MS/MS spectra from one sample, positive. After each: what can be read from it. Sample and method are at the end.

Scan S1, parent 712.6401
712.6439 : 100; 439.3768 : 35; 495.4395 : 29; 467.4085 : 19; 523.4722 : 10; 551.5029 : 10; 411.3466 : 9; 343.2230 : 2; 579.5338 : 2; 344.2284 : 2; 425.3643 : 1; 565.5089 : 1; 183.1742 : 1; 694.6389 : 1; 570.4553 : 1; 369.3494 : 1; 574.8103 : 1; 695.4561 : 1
[M+NH4]+ of TG 40:0, C43H82O6 (rule-based lipid annotation). RT 9.5 min.
Peaks:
712.6439 C43H86NO6+ precursor
579.5338 C37H71O4+
551.5029 C35H67O4+
523.4722 C33H63O4+
495.4395 C31H59O4+
467.4085 C29H55O4+
439.3768 C27H51O4+
411.3466 C25H47O4+

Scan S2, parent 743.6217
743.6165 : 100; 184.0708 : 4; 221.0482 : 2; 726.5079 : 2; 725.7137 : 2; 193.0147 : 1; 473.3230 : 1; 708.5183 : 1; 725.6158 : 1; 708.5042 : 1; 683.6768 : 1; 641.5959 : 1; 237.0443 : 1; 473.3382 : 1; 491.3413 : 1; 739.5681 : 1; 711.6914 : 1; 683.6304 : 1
Not annotated. RT 9.5 min.

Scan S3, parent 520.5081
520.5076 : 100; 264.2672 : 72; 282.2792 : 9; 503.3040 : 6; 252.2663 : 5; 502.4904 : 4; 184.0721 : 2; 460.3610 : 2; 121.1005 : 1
Fragments are those of a ceramide. Mass fits Cer 18:1;O2/16:0, C34H67NO3, as [M+H-H2O]+. Double-bond positions are not determined. RT 9.7 min.
Peaks:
520.5076 C34H66NO2+ precursor
282.2792 C18H36NO+
264.2672 C18H34N+
252.2663 C17H34N+

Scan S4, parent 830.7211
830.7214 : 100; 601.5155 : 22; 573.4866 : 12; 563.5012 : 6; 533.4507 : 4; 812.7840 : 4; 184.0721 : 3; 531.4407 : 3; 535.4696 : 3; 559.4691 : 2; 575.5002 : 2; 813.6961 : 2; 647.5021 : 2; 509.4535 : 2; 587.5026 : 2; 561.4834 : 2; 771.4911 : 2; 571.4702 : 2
Lipid: TG 49:4 (C52H92O6, [M+NH4]+). Only the total of carbons and double bonds is known. RT 9.9 min.
Peaks:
830.7214 C52H96NO6+ precursor
813.6961 C52H93O6+ (NH3 lost)
601.5155 C39H69O4+
587.5026 C38H67O4+
575.5002 C37H67O4+
573.4866 C37H65O4+
571.4702 C37H63O4+
563.5012 C36H67O4+
561.4834 C36H65O4+
559.4691 C36H63O4+
535.4696 C34H63O4+
531.4407 C34H59O4+
509.4535 C32H61O4+

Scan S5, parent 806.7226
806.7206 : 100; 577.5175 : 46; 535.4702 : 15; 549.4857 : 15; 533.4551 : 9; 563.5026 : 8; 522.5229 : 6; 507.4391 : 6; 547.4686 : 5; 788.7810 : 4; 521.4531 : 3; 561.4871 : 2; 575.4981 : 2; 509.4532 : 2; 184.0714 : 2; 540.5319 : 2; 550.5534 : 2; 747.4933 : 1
[M+NH4]+ of TG 47:2, C50H92O6 (rule-based lipid annotation). RT 10.0 min.
Peaks:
806.7206 C50H96NO6+ precursor
577.5175 C37H69O4+
575.4981 C37H67O4+
563.5026 C36H67O4+
561.4871 C36H65O4+
549.4857 C35H65O4+
547.4686 C35H63O4+
535.4702 C34H63O4+
533.4551 C34H61O4+
522.5229 C34H68NO2+
521.4531 C33H61O4+
509.4532 C32H61O4+
507.4391 C32H59O4+

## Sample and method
Sample origin: Ovis aries
Study design: Pregnant sheep were exposed to three doses of bisphenol A (BPA) during gestation, and plasma lipid profiles were compared with untreated controls. The aim is to test whether gestational BPA exposure alters circulating free fatty acids and causes dyslipidemia.
Material: plasma
Dose: medium
Treatment: gestational BPA
Data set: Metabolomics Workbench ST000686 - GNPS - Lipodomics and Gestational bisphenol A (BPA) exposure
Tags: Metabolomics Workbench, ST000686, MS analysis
